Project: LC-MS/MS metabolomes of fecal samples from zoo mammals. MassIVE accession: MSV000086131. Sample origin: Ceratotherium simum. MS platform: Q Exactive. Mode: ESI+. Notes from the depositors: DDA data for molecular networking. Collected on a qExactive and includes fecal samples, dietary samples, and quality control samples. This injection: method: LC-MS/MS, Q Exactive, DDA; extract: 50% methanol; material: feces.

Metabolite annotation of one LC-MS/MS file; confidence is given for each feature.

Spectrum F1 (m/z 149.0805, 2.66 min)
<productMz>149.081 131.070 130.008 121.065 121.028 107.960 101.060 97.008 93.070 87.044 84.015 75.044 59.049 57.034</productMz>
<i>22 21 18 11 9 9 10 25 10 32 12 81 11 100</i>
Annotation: The ion is C6H13O4+.
Peaks:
- 149.081 = C6H13O4+ precursor
- 131.070 = C6H11O3+ loss of H2O
- 101.060 = C5H9O2+ loss of CH4O2
- 87.044 = C4H7O2+ loss of C2H6O2
- 75.044 = C3H7O2+ loss of C3H6O2
- 59.049 = C3H7O+ loss of C3H6O3
- 57.034 = C3H5O+ loss of C3H8O3

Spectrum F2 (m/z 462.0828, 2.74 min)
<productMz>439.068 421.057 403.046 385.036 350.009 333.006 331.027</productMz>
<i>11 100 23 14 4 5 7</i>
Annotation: No annotation.

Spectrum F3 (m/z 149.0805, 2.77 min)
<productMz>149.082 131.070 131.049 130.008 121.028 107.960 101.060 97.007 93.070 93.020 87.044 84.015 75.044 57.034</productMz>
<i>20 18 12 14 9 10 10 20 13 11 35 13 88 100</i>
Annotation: The ion is C6H13O4+.
Peaks:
- 149.082 = C6H13O4+ precursor
- 131.070 = C6H11O3+ loss of H2O
- 101.060 = C5H9O2+ loss of CH4O2
- 87.044 = C4H7O2+ loss of C2H6O2
- 75.044 = C3H7O2+ loss of C3H6O2
- 57.034 = C3H5O+ loss of C3H8O3

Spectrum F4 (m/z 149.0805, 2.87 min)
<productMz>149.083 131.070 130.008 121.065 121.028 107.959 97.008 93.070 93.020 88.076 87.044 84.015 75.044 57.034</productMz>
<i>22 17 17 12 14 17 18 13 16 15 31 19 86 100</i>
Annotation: The ion is C6H13O4+.
Peaks:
- 131.070 = C6H11O3+ loss of H2O
- 87.044 = C4H7O2+ loss of C2H6O2
- 75.044 = C3H7O2+ loss of C3H6O2
- 57.034 = C3H5O+ loss of C3H8O3

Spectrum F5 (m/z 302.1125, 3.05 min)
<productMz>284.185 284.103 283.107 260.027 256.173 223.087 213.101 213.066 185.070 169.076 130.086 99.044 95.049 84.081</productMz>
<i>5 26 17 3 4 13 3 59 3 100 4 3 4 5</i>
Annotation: Best ion formula, uncertain: C15H16N3O4+.
Peaks:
- 284.103 = C15H14N3O3+ loss of H2O
- 223.087 = C14H11N2O+ loss of CH5NO3
- 213.066 = C12H9N2O2+ loss of C3H7NO2
- 169.076 = C11H9N2+ loss of C4H7NO4
- 84.081 = C5H10N+

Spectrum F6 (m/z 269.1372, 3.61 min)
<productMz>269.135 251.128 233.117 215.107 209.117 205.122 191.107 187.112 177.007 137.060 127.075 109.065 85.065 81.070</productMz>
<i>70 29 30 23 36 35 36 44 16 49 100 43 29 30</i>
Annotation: Unknown.

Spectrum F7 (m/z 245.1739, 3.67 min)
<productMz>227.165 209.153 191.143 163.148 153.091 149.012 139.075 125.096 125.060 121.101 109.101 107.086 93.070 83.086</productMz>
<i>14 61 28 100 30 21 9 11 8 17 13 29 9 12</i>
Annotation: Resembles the [M+H]+ spectrum of 3-hydroxylauric acid (CCCCCCCCCC(O)CC(=O)O, m/z 217.1798); the precursor differs by +CO. Formula C13H24O4, [M+H]+. The formula is firmer than the structure.
Peaks:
- 227.165 = C13H23O3+ loss of H2O
- 209.153 = C13H21O2+ loss of 2 H2O
- 191.143 = C13H19O+ loss of 3 H2O
- 163.148 = C12H19+ loss of CH6O4
- 125.096 = C8H13O+ loss of C5H12O3
- 125.060 = C7H9O2+ loss of C6H16O2
- 121.101 = C9H13+ loss of C4H12O4
- 109.101 = C8H13+ loss of C5H12O4
- 107.086 = C8H11+ loss of C5H14O4
- 93.070 = C7H9+ loss of C6H16O4
- 83.086 = C6H11+ loss of C7H14O4

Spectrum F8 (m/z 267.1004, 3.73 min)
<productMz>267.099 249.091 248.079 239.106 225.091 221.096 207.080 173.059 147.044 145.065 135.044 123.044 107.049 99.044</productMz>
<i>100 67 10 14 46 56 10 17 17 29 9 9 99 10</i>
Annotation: No confident match or formula.
